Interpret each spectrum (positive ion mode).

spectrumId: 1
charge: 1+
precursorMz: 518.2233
ion 57.0344: 9 "C3H5O+",
ion 69.0343: 31 "C4H5O+",
ion 69.0707: 11 "C5H9+",
ion 85.0290: 23 "C4H5O2+",
ion 87.0447: 19 "C4H7O2+",
ion 95.0498: 2,
ion 97.0289: 29 "C5H5O2+",
ion 107.0494: 3,
ion 115.0393: 29 "C5H7O3+",
ion 127.0393: 2,
ion 133.0285: 11 "C8H5O2+",
ion 133.0496: 23 "C5H9O4+",
ion 145.0493: 2,
ion 150.0761: 3,
ion 151.0390: 99 "C8H7O3+",
ion 165.0546: 3,
ion 175.1122: 3,
ion 189.0910: 24 "C12H13O2+",
ion 207.1016: 100 "C12H15O3+",
ion 285.1128: 5,
ion 303.1227: 4,
ion 321.1331: 15 "C17H21O6+"
$$$$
Likely formula C23H32O12 ([M+NH4]+, ion C23H36NO12+). (p = 0.99). CE 27.5.
Chance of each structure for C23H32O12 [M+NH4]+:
  CC(C)=CCc1cc(C(=O)O)ccc1OC1OC(COC2OCC(O)(CO)C2O)C(O)C(O)C1O (18%)
  not listed (82%)

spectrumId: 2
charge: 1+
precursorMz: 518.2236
ion 57.0343: 8 "C3H5O+",
ion 69.0343: 31 "C4H5O+",
ion 69.0706: 11 "C5H9+",
ion 85.0291: 22 "C4H5O2+",
ion 87.0447: 20 "C4H7O2+",
ion 93.0704: 3,
ion 97.0289: 30 "C5H5O2+",
ion 105.0703: 3,
ion 107.0496: 4,
ion 115.0393: 29 "C5H7O3+",
ion 127.0390: 4,
ion 133.0286: 11 "C8H5O2+",
ion 133.0497: 27 "C5H9O4+",
ion 145.0494: 3,
ion 150.0762: 3,
ion 151.0390: 98 "C8H7O3+",
ion 152.0424: 4,
ion 159.1171: 6 "C12H15+",
ion 161.1324: 4,
ion 165.0551: 3,
ion 177.1270: 6 "C12H17O+",
ion 189.0910: 27 "C12H13O2+",
ion 199.1485: 4,
ion 207.1015: 100 "C12H15O3+",
ion 217.1589: 5 "C15H21O+",
ion 285.1118: 4,
ion 303.1213: 4,
ion 321.1334: 15 "C17H21O6+"
$$$$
Likely formula C23H32O12 ([M+NH4]+, ion C23H36NO12+). (p = 0.98). CE 27.5.
Chance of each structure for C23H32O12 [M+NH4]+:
  CC(C)=CCc1cc(C(=O)O)ccc1OC1OC(COC2OCC(O)(CO)C2O)C(O)C(O)C1O (18%)
  not listed (82%)

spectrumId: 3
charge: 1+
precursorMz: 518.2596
ion 69.0343: 6 "C4H5O+",
ion 81.0342: 4 "C5H5O+",
ion 81.0706: 5 "C6H9+",
ion 85.0291: 28 "C4H5O2+",
ion 87.0447: 4,
ion 91.0547: 3,
ion 97.0289: 5 "C5H5O2+",
ion 105.0704: 10 "C8H9+",
ion 107.0861: 4,
ion 115.0393: 16 "C5H7O3+",
ion 119.0859: 13 "C9H11+",
ion 121.1014: 2,
ion 123.1172: 13 "C9H15+",
ion 127.0393: 9 "C6H7O3+",
ion 131.0856: 4,
ion 133.0498: 5 "C5H9O4+",
ion 133.0648: 6 "C9H9O+",
ion 145.0497: 7 "C6H9O4+",
ion 145.1013: 15 "C11H13+",
ion 147.1169: 22 "C11H15+",
ion 149.0961: 2,
ion 156.0936: 5,
ion 171.1165: 3,
ion 189.1275: 100 "C13H17O+",
ion 207.1382: 15 "C13H19O2+",
ion 225.1478: 3,
ion 259.0793: 3,
ion 277.0918: 12 "C11H17O8+"
$$$$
Likely formula C24H36O11 ([M+NH4]+, ion C24H40NO11+). (p = 0.99). CE 27.5.

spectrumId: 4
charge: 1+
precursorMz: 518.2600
ion 55.0187: 3,
ion 61.0292: 4,
ion 69.0343: 9 "C4H5O+",
ion 73.0287: 2,
ion 81.0337: 3,
ion 85.0290: 10 "C4H5O2+",
ion 87.0442: 2,
ion 97.0289: 4 "C5H5O2+",
ion 108.0807: 3,
ion 125.0593: 3,
ion 127.0386: 2,
ion 134.0966: 6 "C9H12N+",
ion 148.1124: 4,
ion 182.1173: 2,
ion 190.1219: 2,
ion 218.1170: 2,
ion 222.1488: 4 "C13H20NO2+",
ion 236.1278: 2,
ion 246.1488: 10 "C15H20NO2+",
ion 264.1593: 14 "C15H22NO3+",
ion 282.1698: 5 "C15H24NO4+",
ion 294.1701: 4 "C16H24NO4+",
ion 312.1807: 11 "C16H26NO5+",
ion 320.1851: 12 "C18H26NO4+",
ion 338.1961: 49 "C18H28NO5+",
ion 356.2066: 93 "C18H30NO6+",
ion 357.2090: 3,
ion 518.2596: 100 "precursor"
$$$$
Likely formula C24H39NO11 ([M+H]+, ion C24H40NO11+). (p = 0.96). CE 27.5.

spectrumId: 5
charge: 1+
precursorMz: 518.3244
ion 60.0816: 6 "C3H10N+",
ion 71.0737: 3,
ion 86.0970: 31 "C5H12N+",
ion 98.9846: 3,
ion 104.1074: 3,
ion 125.0000: 21 "C2H6O4P+",
ion 184.0733: 100 "C5H15NO4P+",
ion 518.3243: 3 "precursor"
$$$$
Level 3: LPC 18:3 | C26H48NO7P | [M+H]+. CE 27.5.

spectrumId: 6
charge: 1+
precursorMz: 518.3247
ion 60.0816: 17 "C3H10N+",
ion 67.0550: 3,
ion 71.0737: 7,
ion 86.0970: 52 "C5H12N+",
ion 93.0703: 2,
ion 98.9847: 5 "H4O4P+",
ion 104.1074: 95 "C5H14NO+",
ion 125.0000: 30 "C2H6O4P+",
ion 184.0733: 100 "C5H15NO4P+",
ion 500.3135: 8 "C26H47NO6P+",
ion 518.3243: 29 "precursor"
$$$$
Lipid: LPC 18:3 (C26H48NO7P, [M+H]+). CE 27.5.

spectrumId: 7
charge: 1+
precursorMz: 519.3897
ion 55.0551: 30 "C4H7+",
ion 57.0344: 12 "C3H5O+",
ion 57.0707: 26 "C4H9+",
ion 67.0550: 32 "C5H7+",
ion 69.0707: 40 "C5H9+",
ion 71.0863: 20 "C5H11+",
ion 79.0549: 13 "C6H7+",
ion 81.0705: 48 "C6H9+",
ion 83.0861: 34 "C6H11+",
ion 85.1018: 11 "C6H13+",
ion 93.0704: 21 "C7H9+",
ion 95.0860: 46 "C7H11+",
ion 97.0652: 14 "C6H9O+",
ion 97.1017: 24 "C7H13+",
ion 107.0858: 13 "C8H11+",
ion 109.1015: 24 "C8H13+",
ion 111.1170: 7 "C8H15+",
ion 121.1015: 21 "C9H13+",
ion 123.1171: 9 "C9H15+",
ion 135.1169: 14 "C10H15+",
ion 139.1116: 7 "C9H15O+",
ion 149.1323: 8 "C11H17+",
ion 335.2931: 10,
ion 371.3151: 46 "C22H43O4+",
ion 409.3311: 50 "C25H45O4+",
ion 427.3419: 56 "C25H47O5+",
ion 483.3665: 19 "C28H51O6+",
ion 501.3785: 100 "C28H53O7+"
$$$$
Likely formula C28H54O8 ([M+H]+, ion C28H55O8+). (p = 0.93). CE 27.5.
Chance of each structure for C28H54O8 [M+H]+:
  O=C(CCCCCCCCCCCCCCCCCCCCC(=O)OCC(O)CO)OCC(O)CO (in silico) (10%)
  CC(C)CCCCCCCCCCCCCCCC(CC(=O)OCC(O)CO)C(=O)OCC(O)CO (3%)
  not listed (87%)

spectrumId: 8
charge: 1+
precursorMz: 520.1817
ion 103.0547: 7 "C8H7+",
ion 120.0810: 100,
ion 131.0494: 2,
ion 163.0391: 21 "C9H7O3+",
ion 166.0863: 54 "C9H12NO2+"
$$$$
Formula only (level 4): ion C25H30NO11+; adduct uncertain. CE 27.5.

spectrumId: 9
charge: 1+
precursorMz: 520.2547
ion 69.0344: 5 "C4H5O+",
ion 91.0548: 4 "C7H7+",
ion 93.0705: 3 "C7H9+",
ion 105.0703: 5 "C8H9+",
ion 107.0860: 5 "C8H11+",
ion 119.0860: 5 "C9H11+",
ion 121.0648: 5 "C8H9O+",
ion 121.1016: 5 "C9H13+",
ion 131.0857: 7 "C10H11+",
ion 133.1012: 4 "C10H13+",
ion 145.1014: 6 "C11H13+",
ion 147.0805: 4 "C10H11O+",
ion 147.1171: 3 "C11H15+",
ion 158.1093: 3,
ion 173.1326: 7 "C13H17+",
ion 181.0497: 10 "C9H9O4+",
ion 191.1431: 29 "C13H19O+",
ion 204.1384: 14 "C13H18NO+",
ion 205.1595: 4 "C14H21O+",
ion 231.1386: 4 "C15H19O2+",
ion 232.1699: 9 "C15H22NO+",
ion 250.1802: 6 "C15H24NO2+",
ion 260.1646: 15 "C16H22NO2+",
ion 278.1750: 20 "C16H24NO3+",
ion 432.2383: 34 "C24H34NO6+",
ion 474.2492: 21 "C26H36NO7+",
ion 502.2448: 5 "C27H36NO8+",
ion 520.2543: 100 "precursor"
$$$$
Likely formula C27H37NO9 ([M+H]+, ion C27H38NO9+). (p = 0.84). CE 27.5.

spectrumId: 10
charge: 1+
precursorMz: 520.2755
ion 69.0343: 22 "C4H5O+",
ion 81.0341: 11 "C5H5O+",
ion 81.0705: 9 "C6H9+",
ion 85.0291: 68 "C4H5O2+",
ion 87.0448: 21 "C4H7O2+",
ion 93.0705: 12 "C7H9+",
ion 95.0498: 18 "C6H7O+",
ion 97.0291: 18 "C5H5O2+",
ion 97.0653: 11 "C6H9O+",
ion 105.0702: 10 "C8H9+",
ion 107.0860: 16 "C8H11+",
ion 109.0288: 11 "C6H5O2+",
ion 109.0651: 22 "C7H9O+",
ion 109.1016: 8 "C8H13+",
ion 115.0393: 100 "C5H7O3+",
ion 121.1016: 22 "C9H13+",
ion 127.0392: 35 "C6H7O3+",
ion 131.0859: 10 "C10H11+",
ion 133.0497: 30 "C5H9O4+",
ion 133.1012: 27 "C10H13+",
ion 145.0497: 32 "C6H9O4+",
ion 147.1171: 21 "C11H15+",
ion 153.0910: 14 "C9H13O2+",
ion 173.1325: 31 "C13H17+",
ion 191.1431: 23 "C13H19O+",
ion 209.1537: 44 "C13H21O2+",
ion 227.1641: 89 "C13H23O3+",
ion 277.0917: 32 "C11H17O8+"
$$$$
Likely formula C24H38O11 ([M+NH4]+, ion C24H42NO11+). (p = 0.99). CE 27.5.

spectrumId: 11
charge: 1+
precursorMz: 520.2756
ion 55.0551: 14 "C4H7+",
ion 69.0343: 7 "C4H5O+",
ion 69.0707: 4 "C5H9+",
ion 81.0706: 8 "C6H9+",
ion 83.0498: 14 "C5H7O+",
ion 83.0862: 11 "C6H11+",
ion 85.0291: 16 "C4H5O2+",
ion 93.0704: 5 "C7H9+",
ion 97.0288: 5 "C5H5O2+",
ion 105.0703: 5 "C8H9+",
ion 107.0861: 11 "C8H11+",
ion 109.1015: 9 "C8H13+",
ion 115.0394: 18 "C5H7O3+",
ion 119.0855: 4 "C9H11+",
ion 121.1018: 6 "C9H13+",
ion 123.1173: 4,
ion 125.0962: 5 "C8H13O+",
ion 127.0392: 9 "C6H7O3+",
ion 133.0496: 8 "C5H9O4+",
ion 133.1014: 6 "C10H13+",
ion 145.0495: 10 "C6H9O4+",
ion 147.1166: 6 "C11H15+",
ion 149.1326: 5 "C11H17+",
ion 151.1118: 18 "C10H15O+",
ion 167.1433: 25 "C11H19O+",
ion 191.1429: 7 "C13H19O+",
ion 209.1537: 100 "C13H21O2+",
ion 277.0918: 10 "C11H17O8+"
$$$$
Likely formula C24H38O11 ([M+NH4]+, ion C24H42NO11+). (p = 0.98). CE 27.5.

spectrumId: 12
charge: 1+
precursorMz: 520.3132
ion 70.0659: 100 "C4H8N+",
ion 86.0970: 20 "C5H12N+",
ion 98.0605: 24 "C5H8NO+",
ion 116.0709: 11 "C5H10NO2+",
ion 126.0551: 18 "C6H8NO2+",
ion 167.1180: 3,
ion 183.1492: 7 "C10H19N2O+",
ion 195.1128: 9 "C10H15N2O2+",
ion 211.1441: 9 "C11H19N2O2+",
ion 213.1233: 39 "C10H17N2O3+",
ion 308.1972: 4,
ion 310.1758: 49 "C15H24N3O4+",
ion 407.2286: 26 "C20H31N4O5+",
ion 520.3131: 17 "precursor"
$$$$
Likely formula C26H41N5O6 ([M+H]+, ion C26H42N5O6+). (p = 0.98). CE 27.5.
Chance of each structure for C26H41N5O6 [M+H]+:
  CCC(C)C(N)C(=O)N1CCCC1C(=O)N1CCCC1C(=O)N1CCCC1C(=O)N1CCCC1C(=O)O (in silico) (12%)
  CC(C)CC(N)C(=O)N1CCCC1C(=O)N1CCCC1C(=O)N1CCCC1C(=O)N1CCCC1C(=O)O (in silico) (8%)
  not listed (80%)

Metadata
Organism listed for the study: Stemona japonica
Instrument: Q Exactive
Data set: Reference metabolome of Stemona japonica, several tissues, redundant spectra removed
